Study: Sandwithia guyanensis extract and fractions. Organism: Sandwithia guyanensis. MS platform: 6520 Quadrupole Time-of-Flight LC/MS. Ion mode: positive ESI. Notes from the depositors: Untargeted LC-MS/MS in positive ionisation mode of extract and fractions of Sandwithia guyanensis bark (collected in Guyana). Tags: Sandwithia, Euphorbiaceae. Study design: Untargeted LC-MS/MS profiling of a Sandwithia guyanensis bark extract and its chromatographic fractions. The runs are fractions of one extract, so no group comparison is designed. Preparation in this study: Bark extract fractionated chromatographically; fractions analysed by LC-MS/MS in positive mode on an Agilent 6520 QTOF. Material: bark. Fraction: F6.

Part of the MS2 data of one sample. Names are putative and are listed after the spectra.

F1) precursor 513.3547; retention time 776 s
69.034 9 C4H5O+
81.070 12 C6H9+
95.085 18 C7H11+
107.086 13 C8H11+
109.100 22
111.116 13 C8H15+
119.086 59 C9H11+
121.102 60
133.103 11
135.117 68 C10H15+
147.116 25 C11H15+
149.132 8 C11H17+
153.089 9
153.127 11 C10H17O+
161.131 9
163.149 28 C12H19+
175.148 100 C13H19+
177.164 11 C13H21+
187.148 17 C14H19+
189.163 55
191.143 9 C13H19O+
191.178 89
195.138 49 C12H19O2+
203.179 29 C15H23+
205.121 13 C13H17O2+
207.176 7
217.158 18 C15H21O+
217.196 25
221.152 14
233.191 18 C16H25O+
257.188 11
257.222 12
263.163 14
367.256 10
407.335 13
435.328 12
F2) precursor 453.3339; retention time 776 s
55.054 20 C4H7+
57.071 8
81.068 13
83.085 7 C6H11+
93.069 27
95.085 24
105.070 15 C8H9+
119.085 76 C9H11+
121.100 25
123.116 8 C9H15+
125.096 10 C8H13O+
137.133 6 C10H17+
147.116 13 C11H15+
149.130 8
166.077 11 C13H10+•
175.148 77 C13H19+
177.164 19 C13H21+
189.163 100 C14H21+
191.179 36 C14H23+
199.142 6
201.161 12
203.138 12
203.180 21 C15H23+
205.156 16
217.158 31 C15H21O+
217.192 23
221.156 12
229.190 7
231.136 10
241.196 15 C18H25+
246.152 9
255.173 8
273.183 6
389.317 6
435.322 6
453.335 5 precursor
F3) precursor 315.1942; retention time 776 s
55.054 65 C4H7+
57.033 36 C3H5O+
67.055 44 C5H7+
69.034 99 C4H5O+
69.070 88 C5H9+
81.069 97 C6H9+
85.067 32
93.072 63
95.085 57 C7H11+
105.070 100 C8H9+
105.086 38
111.045 33 C6H7O2+
121.100 78
131.086 75 C10H11+
133.064 34
141.068 48
143.085 78 C11H11+
149.097 35
151.074 38
155.085 41 C12H11+
169.101 39 C13H13+
171.117 75 C13H15+
173.132 59 C13H17+
175.111 36 C12H15O+
179.087 54
183.116 47 C14H15+
185.095 38
195.118 44 C15H15+
197.131 47
209.093 32
209.129 62
210.106 40
223.147 38 C17H19+ (loss of C3H8O3)
241.161 37
241.193 41
255.177 39
F4) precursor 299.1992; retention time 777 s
45.033 14 C2H5O+
69.033 17 C4H5O+
69.070 50 C5H9+
79.055 44 C6H7+
81.071 100 C6H9+
83.048 18
91.054 11 C7H7+
93.069 14 C7H9+
95.048 40
95.086 20 C7H11+
105.071 27 C8H9+
107.048 13 C7H7O+
107.084 30
117.069 23 C9H9+
121.063 12
121.100 41
125.091 14
131.087 19
141.068 42
143.086 15 C11H11+
145.101 14 C11H13+
147.078 23
156.091 15
158.072 13 C11H10O+•
159.080 23 C11H11O+
162.138 13
163.111 16 C11H15O+
171.117 14 C13H15+
173.095 32 C12H13O+
181.065 14
181.104 14
183.082 18 C13H11O+
187.112 47 C13H15O+
187.147 16
198.105 18 C14H14O+•
203.105 19
F5) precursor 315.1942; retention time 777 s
57.033 20 C3H5O+
69.070 46 C5H9+
71.050 19 C4H7O+
83.048 16
83.086 16 C6H11+
91.054 16 C7H7+
97.064 42
105.070 100 C8H9+
107.086 46 C8H11+
109.064 39 C7H9O+
119.082 15
121.101 38
123.044 34 C7H7O2+
123.081 27 C8H11O+
123.115 24
131.084 14
135.078 18
143.085 27 C11H11+
147.079 25
157.098 22
168.090 14
169.064 20 C12H9O+
171.076 14
171.118 20 C13H15+
173.094 17
179.088 25
181.101 37 C14H13+
183.079 16
183.118 15 C14H15+
185.097 19 C13H13O+
187.112 32 C13H15O+
196.124 18
197.096 30 C14H13O+
206.108 18
239.143 16 C17H19O+ (loss of C3H8O2)
255.176 55 C18H23O+ (loss of C2H4O2)
F6) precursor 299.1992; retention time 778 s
55.018 21 C3H3O+
57.069 56 C4H9+
67.054 50 C5H7+
69.069 36 C5H9+
71.086 29 C5H11+
77.038 12 C6H5+
81.070 100 C6H9+
83.047 11
83.085 17 C6H11+
93.070 57 C7H9+
95.084 29
107.046 17
108.033 10
109.063 24
109.099 9
116.884 11
121.065 14 C8H9O+
133.101 18 C10H13+
135.118 30
140.061 23
142.076 10
143.083 26
144.057 9
145.065 17 C10H9O+
145.101 11 C11H13+
158.073 42 C11H10O+•
159.115 12
162.106 17
170.067 21
173.095 18 C12H13O+
181.102 9 C14H13+
183.078 17
195.116 30
196.125 19 C15H16+•
225.164 15 C17H21+ (loss of C3H6O2)
231.165 10
F7) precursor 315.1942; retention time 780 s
45.032 36
57.033 54 C3H5O+
67.054 59 C5H7+
69.033 32 C4H5O+
69.070 44 C5H9+
79.052 40
81.070 100 C6H9+
85.028 32 C4H5O2+
95.084 51
105.070 96 C8H9+
107.085 51 C8H11+
119.085 42 C9H11+
121.100 40
123.042 97
123.079 31
128.060 36
129.068 39
131.086 37 C10H11+
133.100 46
143.083 31
145.099 60
149.058 34
155.085 42 C12H11+
156.093 30 C12H12+•
157.099 48
169.100 34
171.115 42
175.074 40
183.082 30
183.115 43
187.112 59 C13H15O+
197.132 31 C15H17+
215.107 35 C14H15O2+
217.123 47 C14H17O2+ (loss of C6H10O)
227.139 35
245.188 32
F8) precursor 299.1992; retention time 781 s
57.032 20
69.069 45
77.039 100 C6H5+
83.086 51 C6H11+
93.069 38
109.063 40
109.101 93 C8H13+
121.100 71
123.118 34 C9H15+
128.059 19
131.085 40 C10H11+
142.079 30 C11H10+•
143.086 64 C11H11+
145.098 16
157.101 47 C12H13+
159.076 15
159.112 46
171.116 92 C13H15+
173.094 31
173.132 36
184.091 31
185.095 35
187.113 63 C13H15O+
187.148 17 C14H19+
189.088 21
194.107 23
198.142 21
209.092 35
209.134 17
211.111 21 C15H15O+ (loss of C5H12O)
223.146 15
233.133 31 C18H17+ (loss of C2H10O2)
244.142 23
248.155 19 C19H20+•
257.150 28
257.188 19
F9) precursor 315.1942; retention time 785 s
51.023 22 C4H3+
57.033 57 C3H5O+
57.070 27 C4H9+
69.070 100 C5H9+
81.069 48
91.054 54 C7H7+
93.069 24 C7H9+
95.049 21 C6H7O+
95.086 80 C7H11+
105.070 64 C8H9+
119.085 24 C9H11+
121.100 36
123.043 91
125.061 32 C7H9O2+
129.070 30 C10H9+
130.077 27 C10H10+•
133.101 35 C10H13+
141.069 26 C11H9+
143.084 72
145.098 57
149.058 24
151.075 32 C9H11O2+
159.081 49 C11H11O+
163.075 28 C10H11O2+
169.100 26
173.095 33
175.112 24 C12H15O+
181.104 33
187.111 39 C13H15O+
187.147 30
189.089 37
191.068 22
193.100 23
195.115 42
197.098 36
229.122 25 C15H17O2+ (loss of C5H10O)
F10) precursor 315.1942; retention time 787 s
55.054 53 C4H7+
57.033 46 C3H5O+
67.054 70 C5H7+
69.070 73 C5H9+
79.053 42
81.070 44 C6H9+
85.062 20
93.070 100 C7H9+
95.049 30 C6H7O+
105.070 33 C8H9+
107.085 30 C8H11+
109.101 29 C8H13+
123.044 71 C7H7O2+
123.080 45 C8H11O+
128.061 30 C10H8+•
133.101 24 C10H13+
143.084 36
145.101 64 C11H13+
147.116 36
154.075 20
155.085 27
156.091 34
159.078 50
159.115 38
161.095 39
171.080 20 C12H11O+
173.096 66 C12H13O+
185.097 31
195.118 36
199.113 26
200.119 25
202.095 20
213.126 27
227.142 23
255.175 37 C18H23O+ (loss of C2H4O2)
257.118 31 C16H17O3+ (loss of C4H10)
F11) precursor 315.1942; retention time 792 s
55.055 23 C4H7+
57.033 41 C3H5O+
69.069 18 C5H9+
77.038 37 C6H5+
79.054 53 C6H7+
81.069 27 C6H9+
91.054 100 C7H7+
93.069 35 C7H9+
97.065 23 C6H9O+
105.069 25 C8H9+
109.101 27 C8H13+
115.055 23 C9H7+
119.087 65 C9H11+
121.101 23
123.044 37 C7H7O2+
131.084 20
133.064 19
135.114 24
145.064 30 C10H9O+
145.101 34 C11H13+
156.091 28
157.103 52
159.116 19
161.093 22
163.075 33 C10H11O2+
173.095 18 C12H13O+
173.131 20
183.115 38
185.097 20 C13H13O+
189.093 39
197.097 24 C14H13O+
201.125 30
239.140 26
240.152 20 C17H20O+•
241.193 32
255.175 33 C18H23O+ (loss of C2H4O2)
F12) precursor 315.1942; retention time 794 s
55.055 45 C4H7+
57.033 41 C3H5O+
57.071 51
59.049 36 C3H7O+
69.034 25 C4H5O+
77.037 49
81.070 66 C6H9+
83.086 25 C6H11+
87.036 25
91.055 44 C7H7+
93.071 25 C7H9+
95.086 55 C7H11+
105.070 55 C8H9+
109.100 64 C8H13+
123.043 93
131.085 42 C10H11+
143.086 66 C11H11+
149.095 46 C10H13O+
157.100 43
159.082 36
161.058 31
165.071 35 C13H9+
169.102 30 C13H13+
179.086 34
179.103 43
180.054 26
199.111 100 C14H15O+
205.088 47
209.129 35
213.163 32 C16H21+
217.129 27
225.126 55
249.127 43 C18H17O+ (loss of C2H10O2)
255.135 25
255.174 56 C18H23O+ (loss of C2H4O2)
273.147 35
F13) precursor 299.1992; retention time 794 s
55.054 61 C4H7+
57.034 20 C3H5O+
69.070 55 C5H9+
77.039 93 C6H5+
79.053 20
81.069 49 C6H9+
85.064 67 C5H9O+
93.070 27 C7H9+
95.046 16
97.064 39 C6H9O+
107.048 53
107.084 48
119.085 45 C9H11+
121.061 18
128.059 38
129.068 63
131.085 100 C10H11+
139.075 26 C8H11O2+
143.085 16 C11H11+
153.067 18
155.084 17
156.090 29
158.072 27
159.116 15
160.088 29 C11H12O+•
161.096 28 C11H13O+
162.066 23
174.069 14
185.087 32
186.104 19 C13H14O+•
187.110 39
199.111 15 C14H15O+
211.144 15
213.091 23 C14H13O2+ (loss of C6H14)
228.111 31
256.144 14
F14) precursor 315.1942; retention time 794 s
55.018 42 C3H3O+
57.033 28 C3H5O+
67.054 56 C5H7+
71.048 30 C4H7O+
71.085 52 C5H11+
81.069 100 C6H9+
91.053 45
93.069 72 C7H9+
95.084 41
107.085 74 C8H11+
129.070 91 C10H9+
143.082 40
145.097 42
157.060 28
157.099 57
159.118 29 C12H15+
165.066 33
169.098 44
171.116 35
175.073 27
175.117 37
185.096 82 C13H13O+
187.111 73 C13H15O+
198.101 31
199.107 26
203.105 65
206.106 40
211.146 40
214.117 27
223.110 38
225.128 72 C16H17O+ (loss of C4H10O2)
226.133 40
227.139 54
231.171 45
241.195 31 C18H25+ (loss of C2H2O3)
255.172 45
F15) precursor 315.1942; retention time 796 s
57.033 86 C3H5O+
57.071 31
69.070 63 C5H9+
79.055 77 C6H7+
81.070 30 C6H9+
95.049 49 C6H7O+
105.070 72 C8H9+
119.048 38
119.085 85 C9H11+
123.044 32 C7H7O2+
133.066 32
133.102 37 C10H13+
135.114 23
143.085 74 C11H11+
145.101 29 C11H13+
147.080 24 C10H11O+
156.093 27 C12H12+•
157.064 26
157.101 26 C12H13+
169.103 31
170.109 27 C13H14+•
171.117 31 C13H15+
173.096 100 C12H13O+
185.094 41
193.103 30
199.113 36 C14H15O+
199.144 50
201.125 24
209.129 35
217.115 30
223.148 27 C17H19+ (loss of C3H8O3)
231.175 24 C16H23O+ (loss of C4H4O2)
232.182 33 C16H24O+•
259.169 29 C17H23O2+ (loss of C3H4O)
269.189 41 C19H25O+ (loss of CH2O2)
297.183 24
F16) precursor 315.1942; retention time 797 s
55.055 59 C4H7+
57.035 67
81.069 82 C6H9+
91.053 73
95.050 60 C6H7O+
95.083 48
97.101 46 C7H13+
105.070 48 C8H9+
107.086 48 C8H11+
121.100 80
135.080 45 C9H11O+
137.095 61 C9H13O+
143.085 36 C11H11+
146.073 46 C10H10O+•
149.095 25
153.071 39 C12H9+
157.098 42
158.109 29 C12H14+•
159.080 52 C11H11O+
161.097 33 C11H13O+
167.084 25
170.111 34
171.117 69 C13H15+
173.098 54
175.110 44
176.083 49 C11H12O2+•
199.111 100 C14H15O+
209.130 29
213.128 54 C15H17O+
214.100 30 C14H14O2+•
225.163 39
230.167 37 C16H22O+•
247.132 26 C15H19O3+ (loss of C5H8)
254.129 25
255.177 32
279.179 32
F17) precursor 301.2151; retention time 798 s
55.055 27 C4H7+
67.055 80 C5H7+
69.069 67 C5H9+
75.045 14 C3H7O2+
91.056 27
95.047 41
95.085 92 C7H11+
97.065 20 C6H9O+
109.063 27
117.069 100 C9H9+
119.085 10 C9H11+
121.101 30
123.118 12 C9H15+
125.056 13
129.071 24
131.087 38 C10H11+
143.083 11
145.102 18 C11H13+
147.078 22
149.094 17
155.085 16 C12H11+
159.119 30
161.134 52
171.114 34
175.108 15
185.096 26 C13H13O+
187.112 56 C13H15O+
189.125 13
196.126 58
205.122 48 C13H17O2+ (loss of C7H12)
205.160 8
213.128 14 C15H17O+ (loss of C5H12O)
217.118 14
225.125 16
226.132 20
253.158 25 C18H21O+ (loss of C2H8O)
F18) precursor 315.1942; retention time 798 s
55.055 100 C4H7+
57.033 61 C3H5O+
69.070 61 C5H9+
77.039 30 C6H5+
79.054 62 C6H7+
81.067 31
93.070 83 C7H9+
95.085 82 C7H11+
107.085 45
109.064 52 C7H9O+
121.099 34
129.070 38 C10H9+
133.062 46
135.082 51
143.084 69
145.065 42 C10H9O+
155.086 57 C12H11+
159.117 49 C12H15+
160.087 39
161.096 49 C11H13O+
167.085 35 C13H11+
169.101 32 C13H13+
171.116 47 C13H15+
173.095 32
183.116 33 C14H15+
185.095 32
189.089 31
211.110 53
213.127 58 C15H17O+
223.148 31 C17H19+ (loss of C3H8O3)
225.126 49
229.159 39 C16H21O+ (loss of C4H6O2)
231.137 38 C15H19O2+ (loss of C5H8O)
240.150 44
255.172 86
297.184 48 C20H25O2+ (loss of H2O)

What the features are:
F1 (513.3547): Ion formula C32H49O5+; adduct and structure open. Class: Prenol lipids. (p = 1.00).
Chance of each structure for C32H48O5 [M+H]+: 9% CC(=O)OC1CCC2(C)C(CCC3(C)C2CCC2C4=C(C(C)C)C(=O)CC4(C(=O)O)CCC23C)C1(C)C | 5% CC(=O)OC1CCC2(C)C(CCC3(C)C2CCC2C4C(C)C5(C)OC(=O)C4(CCC23C)CC5=O)C1(C)C | 86% not listed
F2 (453.3339): Ion formula C30H45O3+; adduct and structure open. (p = 1.00)
F3 (315.1942): Ion formula C20H27O3+; adduct and structure open. (p = 0.99)
F4 (299.1992): Ion formula C20H27O2+; adduct and structure open.
Chance of each structure: 6% 15-deoxy-PGJ2, CCCCCC=CC=C1C(=O)C=CC1CC=CCCCC(=O)O as [M+H-H2O]+ | 5% Norethindrone, C#CC1(O)CCC2C3CCC4=CC(=O)CCC4C3CCC21C as [M+H]+ | 89% not listed
F5 (315.1942): Ion formula C20H27O3+; adduct and structure open.
Chance of each structure for C20H26O3 [M+H]+: 16% 4-Oxoretinoic acid, CC(C=CC1=C(C)C(=O)CCC1(C)C)=CC=CC(C)=CC(=O)O | 84% not listed
F6 (299.1992): Ion formula C20H27O2+; adduct and structure open. (p = 0.97).
Chance of each structure: 24% Norethynodrel, C#CC1(O)CCC2C3CCC4=C(CCC(=O)C4)C3CCC21C as [M+H]+ | 3% Petasin, C=C(C)C1CC2(C)C(=CC1=O)CCC(OC(=O)C(C)=CC)C2C as [M+H-H2O]+ | 73% not listed
F7 (315.1942): Ion formula C20H27O3+; adduct and structure open.
F8 (299.1992): Ion formula C20H27O2+; adduct and structure open.
Chance of each structure: 9% hydroxyretinoate, CC(C=CC1=C(C)C(O)CCC1(C)C)=CC=CC(C)=CC(=O)O as [M+H-H2O]+ | 4% 3,4-didehydroretinoic acid, CC(C=CC1=C(C)C=CCC1(C)C)=CC=CC(C)=CC(=O)O as [M+H]+ | 87% not listed
F9 (315.1942): Ion formula C20H27O3+; adduct and structure open.
F10 (315.1942): Ion formula C20H27O3+; adduct and structure open. (p = 0.98)
F11 (315.1942): Ion formula C20H27O3+; adduct and structure open. (p = 1.00)
F12 (315.1942): Ion formula C20H27O3+; adduct and structure open. (p = 0.97)
F13 (299.1992): Ion formula C20H27O2+; adduct and structure open. (p = 1.00).
Chance of each structure: 21% Norethindrone, C#CC1(O)CCC2C3CCC4=CC(=O)CCC4C3CCC21C as [M+H]+ | 4% 15-deoxy-PGJ2, CCCCCC=CC=C1C(=O)C=CC1CC=CCCCC(=O)O as [M+H-H2O]+ | 75% not listed
F14 (315.1942): Ion formula C20H27O3+; adduct and structure open.
F15 (315.1942): Ion formula C20H27O3+; adduct and structure open. (p = 1.00)
F16 (315.1942): Ion formula C20H27O3+; adduct and structure open. (p = 1.00).
Chance of each structure for C20H26O3 [M+H]+: 24% 4-Oxoretinoic acid, CC(C=CC1=C(C)C(=O)CCC1(C)C)=CC=CC(C)=CC(=O)O | 76% not listed
F17 (301.2151): Ion formula C20H29O2+; adduct and structure open. (p = 0.98)
F18 (315.1942): Ion formula C20H27O3+; adduct and structure open. (p = 1.00).
Chance of each structure for C20H26O3 [M+H]+: 19% 4-Oxoretinoic acid, CC(C=CC1=C(C)C(=O)CCC1(C)C)=CC=CC(C)=CC(=O)O | 4% CC(=O)OC1CCC2C3C=CC4=CC(=O)CCC4C3CCC12C | 4% Momilactone A, C=CC1(C)CCC2C(=CC3OC(=O)C4(C)C(=O)CCC2(C)C34)C1 | 73% not listed
